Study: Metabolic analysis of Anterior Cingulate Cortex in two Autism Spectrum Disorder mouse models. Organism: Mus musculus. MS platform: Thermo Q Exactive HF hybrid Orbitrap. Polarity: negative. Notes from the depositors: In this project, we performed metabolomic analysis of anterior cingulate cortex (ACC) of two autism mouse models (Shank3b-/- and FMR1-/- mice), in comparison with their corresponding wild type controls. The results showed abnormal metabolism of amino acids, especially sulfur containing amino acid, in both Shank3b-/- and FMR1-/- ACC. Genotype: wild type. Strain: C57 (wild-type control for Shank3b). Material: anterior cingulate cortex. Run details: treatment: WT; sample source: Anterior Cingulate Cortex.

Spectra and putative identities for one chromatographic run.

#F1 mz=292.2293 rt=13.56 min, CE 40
57.035 [9999] C3H5O-
99.082 [5458] C6H11O-
113.098 [8153] C7H13O-
127.113 [9774] C8H15O-
141.129 [8930] C9H17O-
153.129 [6752] C10H17O-
179.145 [4321] C12H19O-
193.161 [5703] C13H21O- (C5H9NO lost)
212.166 [5454] C12H22NO2- (C6H8 lost)
Assignment: Best ion formula, uncertain: C18H30NO2-.

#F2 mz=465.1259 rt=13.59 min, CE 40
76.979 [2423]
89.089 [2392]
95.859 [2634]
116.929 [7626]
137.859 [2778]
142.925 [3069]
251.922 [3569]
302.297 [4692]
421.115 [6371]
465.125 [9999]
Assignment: Unassigned.

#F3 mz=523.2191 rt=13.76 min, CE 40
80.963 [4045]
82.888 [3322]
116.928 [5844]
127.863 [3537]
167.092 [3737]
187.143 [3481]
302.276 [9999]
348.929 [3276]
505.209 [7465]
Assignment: Unknown.

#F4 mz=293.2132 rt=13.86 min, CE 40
59.014 [1254] C2H3O2-
71.050 [2558] C4H7O-
102.912 [583]
142.925 [552]
158.812 [489]
275.204 [842]
288.269 [505]
293.213 [9999] precursor
Assignment: Composition C18H29O3-; not identified further. Another ion of the same compound would help confirm this.

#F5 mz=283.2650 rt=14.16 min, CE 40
54.025 [75]
59.014 [1376] C2H3O2-
81.037 [76]
283.265 [9999] precursor
Assignment: Composition C18H35O2-; not identified further. Possibly formed in the source.

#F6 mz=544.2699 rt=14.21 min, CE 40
72.027 [510]
78.959 [4318] O3P-
152.996 [9999] C3H6O5P-
162.012 [609]
184.986 [633] C3H6O7P-
222.857 [552]
302.290 [2492]
457.237 [1437] C23H38O7P- (C3H5NO2 lost)
Assignment: Composition C26H43NO9P-; not identified further.

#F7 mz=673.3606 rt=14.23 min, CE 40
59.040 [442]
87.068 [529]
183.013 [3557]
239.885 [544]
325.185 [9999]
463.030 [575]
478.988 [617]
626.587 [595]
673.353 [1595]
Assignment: Formula only (level 4): C37H45F3N8O, [M-H]-.

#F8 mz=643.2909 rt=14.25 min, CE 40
78.959 [5839] O3P-
96.970 [1599] H2O4P-
152.996 [4946] C3H6O5P-
241.012 [2727] C6H10O8P-
302.272 [1754]
302.309 [1731]
315.051 [1258] C16H11O7-
327.233 [1891]
512.298 [1225]
643.289 [9999] precursor
Assignment: [M-H]- of LPI 22:6, C31H49O12P (rule-based lipid annotation). The chain is known only by its carbons and double bonds.

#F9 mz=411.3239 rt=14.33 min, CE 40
58.030 [395]
79.958 [427]
96.960 [268]
129.104 [396]
131.083 [9999] C5H11N2O2-
173.094 [2455] C7H13N2O3-
411.323 [3508] precursor
Assignment: Composition C23H43N2O4-; not identified further. Class: Carboxylic acids and derivatives.

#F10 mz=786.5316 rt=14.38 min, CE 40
78.959 [7114] O3P-
108.854 [1678]
128.866 [1317]
152.996 [6625] C3H6O5P-
281.249 [9999] C18H33O2-
417.244 [3427] C28H33O3-
507.931 [1698]
699.489 [3305]
Assignment: Composition C42H77NO10P-; not identified further.

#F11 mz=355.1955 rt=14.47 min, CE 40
79.957 [355]
115.042 [153]
119.050 [194] C8H7O-
128.850 [153]
186.000 [275]
199.008 [4301] C8H7O4S-
213.023 [146]
275.238 [196] C19H31O- (SO3 lost)
302.300 [651]
355.196 [9999] precursor
Assignment: Ion C19H31O4S-, likely [M-H]- of C19H32O4S; structure open.

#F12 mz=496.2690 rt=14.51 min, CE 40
78.959 [6357] O3P-
83.905 [347]
96.970 [685] H2O4P-
152.996 [9999] C3H6O5P-
255.235 [407]
373.017 [400]
392.789 [430]
409.237 [5439] C19H38O7P- (C3H5NO2 lost)
496.270 [888] precursor
Assignment: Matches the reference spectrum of LPS 16:0: C22H44NO9P, ion [M-H]-.

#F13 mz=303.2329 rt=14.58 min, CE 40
59.014 [839] C2H3O2-
71.014 [57] C3H3O2-
83.051 [84] C5H7O-
177.092 [55] C11H13O2-
205.197 [282] C15H25- (C5H6O2 lost)
257.226 [51]
259.244 [1121] C19H31- (CO2 lost)
285.224 [126]
303.233 [9999] precursor
Assignment: Composition C20H31O2-; not identified further. Possibly formed in the source.

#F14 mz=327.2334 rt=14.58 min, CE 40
59.014 [2043] C2H3O2-
121.102 [226]
135.119 [234]
177.165 [236]
229.196 [1550]
249.186 [348] C16H25O2- (C6H6 lost)
283.244 [6503] C21H31- (CO2 lost)
302.272 [374]
302.310 [379]
327.234 [9999] precursor
Assignment: Composition C22H31O2-; not identified further. Possibly formed in the source.

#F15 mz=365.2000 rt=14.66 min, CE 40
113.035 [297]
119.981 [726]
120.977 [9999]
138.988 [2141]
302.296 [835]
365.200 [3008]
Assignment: No annotation.

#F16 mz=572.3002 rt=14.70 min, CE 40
78.959 [5908] O3P-
96.970 [507] H2O4P-
150.981 [257]
152.996 [9999] C3H6O5P-
302.279 [452]
302.315 [229]
485.268 [4074] C25H42O7P- (C3H5NO2 lost)
Assignment: Composition C28H47NO9P-; not identified further.

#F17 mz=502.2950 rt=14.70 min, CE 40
78.959 [1781] O3P-
115.922 [471]
140.012 [457] C2H7NO4P-
156.997 [484]
196.039 [1246] C5H11NO5P-
200.828 [425]
202.213 [424]
302.299 [904]
305.250 [9999] C20H33O2-
502.296 [4111] precursor
Assignment: Level 3: LPE 20:3 | C25H46NO7P | [M-H]-. Double-bond position and branching are not determined.

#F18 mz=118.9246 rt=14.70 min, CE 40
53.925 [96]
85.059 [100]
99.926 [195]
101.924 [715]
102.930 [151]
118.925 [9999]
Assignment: No confident match or formula.

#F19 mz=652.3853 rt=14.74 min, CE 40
59.014 [4726] C2H3O2-
78.959 [1265] O3P-
115.040 [9999] C5H7O3-
129.056 [506] C6H9O3-
255.234 [4689] C16H31O2-
302.290 [377]
329.249 [388]
330.254 [563]
480.312 [1454] C23H47NO7P-
578.349 [3379] C28H53NO9P- (C3H6O2 lost)
Assignment: Composition C31H59NO11P-; not identified further. Class: Glycerophospholipids.

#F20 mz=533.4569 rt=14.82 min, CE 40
255.234 [9999] C16H31O2-
533.457 [5971] precursor
Assignment: Composition C32H62NaO4-; not identified further. Another ion of the same compound would help confirm this.

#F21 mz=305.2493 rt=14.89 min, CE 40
59.014 [500] C2H3O2-
83.050 [98] C5H7O-
174.024 [88]
175.021 [55]
261.259 [157] C19H33- (CO2 lost)
287.039 [64]
287.239 [73] C20H31O- (H2O lost)
302.304 [68]
305.249 [9999] precursor
Assignment: Composition C20H33O2-; not identified further. Possibly formed in the source.

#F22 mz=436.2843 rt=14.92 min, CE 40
78.959 [9086] O3P-
122.002 [236]
140.012 [2179] C2H7NO4P-
152.996 [1782] C3H6O5P-
154.000 [189]
196.039 [2240] C5H11NO5P-
237.223 [297]
239.238 [2176] C16H31O-
375.232 [273]
436.284 [9999] precursor
Assignment: Composition C21H43NO6P-; not identified further.

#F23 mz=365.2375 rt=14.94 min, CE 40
79.958 [631]
96.960 [6357] HO4S-
122.976 [224]
302.291 [130]
365.238 [9999] precursor
Assignment: Ion C18H37O5S-, likely [M-H]- of C18H38O5S; structure open. Class: Organic sulfuric acids and derivatives.
Possible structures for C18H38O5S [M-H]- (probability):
- 2-hexadecoxyethyl hydrogen sulfate, CCCCCCCCCCCCCCCCOCCOS(=O)(=O)O 48%
- other 52%

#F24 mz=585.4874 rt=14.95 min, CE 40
281.249 [9999] C18H33O2-
302.304 [287]
585.488 [5522] precursor
Assignment: Composition C36H66NaO4-; not identified further. Another ion of the same compound would help confirm this.

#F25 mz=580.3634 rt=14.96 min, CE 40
59.014 [1871] C2H3O2-
78.959 [1954] O3P-
152.997 [410] C3H6O5P-
168.044 [337]
224.069 [827] C7H15NO5P-
281.249 [9999] C18H33O2-
283.265 [364]
302.295 [522]
480.306 [298]
506.326 [7055] C25H49NO7P- (C3H6O2 lost)
Assignment: Composition C28H55NO9P-; not identified further.

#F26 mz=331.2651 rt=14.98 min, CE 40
59.014 [345] C2H3O2-
233.228 [79] C17H29- (C5H6O2 lost)
287.275 [372] C21H35- (CO2 lost)
302.291 [70]
331.265 [9999] precursor
Assignment: Composition C22H35O2-; not identified further. Possibly formed in the source.

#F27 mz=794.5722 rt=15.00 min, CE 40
78.959 [4045] O3P-
140.013 [852] C2H7NO4P-
178.780 [636]
188.151 [732]
194.163 [611]
283.264 [5917] C18H35O2-
302.285 [1228]
331.265 [9999] C22H35O2-
480.310 [768] C23H47NO7P-
794.570 [3156] precursor
Assignment: Lipid: PE 18:0_22:4 (C45H82NO8P, [M-H]-).

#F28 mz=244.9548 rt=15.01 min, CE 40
142.925 [9999] C3BrN2-
143.926 [753]
244.955 [5268] precursor
Assignment: Best formula C5H6BrF3N2O as [M-H]-; not identified further.

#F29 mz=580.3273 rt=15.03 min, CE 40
59.014 [673] C2H3O2-
73.030 [691] C3H5O2-
78.959 [5683] O3P-
101.025 [785] C4H5O3-
117.020 [1211] C4H5O4-
196.039 [715] C5H11NO5P-
281.250 [3134] C18H33O2-
283.265 [9999] C18H35O2-
480.311 [6269] C23H47NO7P-
506.327 [2695] C25H49NO7P- (C2H2O3 lost)
Assignment: Composition C27H51NO10P-; not identified further. Class: Glycerophospholipids.

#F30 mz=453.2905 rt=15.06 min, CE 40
59.014 [1626] C2H3O2-
79.958 [820]
95.953 [192]
96.960 [6821] HO4S-
122.976 [336] C2H3O4S-
393.233 [216]
453.290 [9999] precursor
Assignment: Ion C22H45O7S-, likely [M-H]- of C22H46O7S; structure open.
Possible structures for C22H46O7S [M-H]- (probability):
- 2-[2-(2-hexadecoxyethoxy)ethoxy]ethyl hydrogen sulfate, CCCCCCCCCCCCCCCCOCCOCCOCCOS(=O)(=O)O 43%
- other 57%

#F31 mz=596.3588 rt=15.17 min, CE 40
57.035 [321]
78.959 [1474] O3P-
101.025 [9999] C4H5O3-
140.012 [483] C2H7NO4P-
196.039 [520] C5H11NO5P-
283.265 [3720] C18H35O2-
480.309 [1867] C27H44O7-•
536.223 [221]
564.333 [865] C27H51NO9P- (CH4O lost)
596.359 [936] precursor
Assignment: Best ion formula, uncertain: C28H55NO10P-.

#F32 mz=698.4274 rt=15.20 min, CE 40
59.014 [1659] C2H3O2-
78.959 [1924] O3P-
101.025 [9999] C4H5O3-
168.044 [555] C4H11NO4P-
283.265 [4323] C18H35O2-
302.287 [758]
508.271 [665] C23H43NO9P-
508.350 [1647] C25H50NO9-
592.360 [2946]
624.386 [1865]
Assignment: Level 4: C33H65NO12P-.

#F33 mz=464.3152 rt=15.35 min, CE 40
78.959 [8246] O3P-
110.921 [292]
118.888 [346]
140.012 [2374] C2H7NO4P-
196.039 [2257] C5H11NO5P-
264.060 [334]
267.269 [2254] C18H35O-
302.292 [1570]
464.316 [9999] precursor
Assignment: Composition C23H47NO6P-; not identified further.

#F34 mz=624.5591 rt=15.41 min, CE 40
59.014 [6137] C2H3O2-
210.957 [621]
237.223 [546] C16H29O-
265.254 [1048] C18H33O-
282.281 [521] C18H36NO-
308.296 [3313] C20H38NO-
363.149 [2419]
365.128 [678]
381.160 [7255]
564.537 [9999] C36H70NO3- (C2H4O2 lost)
Assignment: Ion C38H74NO5-, likely [M+CH3COO]- of C36H71NO3; structure open.

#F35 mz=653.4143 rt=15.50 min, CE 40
165.146 [1571] C9H19F2-
302.292 [6542]
391.386 [1783]
409.192 [9999]
504.935 [1456]
653.407 [4934] precursor
Assignment: Ion C35H51F2N8O2-; neutral C35H52F2N8O2, RDBE 13; structure open.

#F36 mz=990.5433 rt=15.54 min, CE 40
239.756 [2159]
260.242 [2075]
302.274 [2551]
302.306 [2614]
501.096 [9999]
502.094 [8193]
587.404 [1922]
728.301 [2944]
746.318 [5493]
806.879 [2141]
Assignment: Not annotated.

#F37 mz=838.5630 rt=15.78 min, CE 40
59.014 [2961] C2H3O2-
78.959 [9462] O3P-
152.997 [2920] C3H6O5P-
253.218 [5771] C16H29O2-
283.265 [9999] C18H35O2-
302.276 [5888]
302.316 [3449]
303.232 [9062]
370.146 [2474] C24H20NO3-
764.526 [4372] C43H75NO8P- (C3H6O2 lost)
Assignment: Lipid: PC 16:1_20:4 (C44H78NO8P, [M+CH3COO]-).

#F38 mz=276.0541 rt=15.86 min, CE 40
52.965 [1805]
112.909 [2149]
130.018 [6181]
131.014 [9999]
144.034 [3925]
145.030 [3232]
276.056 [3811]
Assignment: Unassigned.
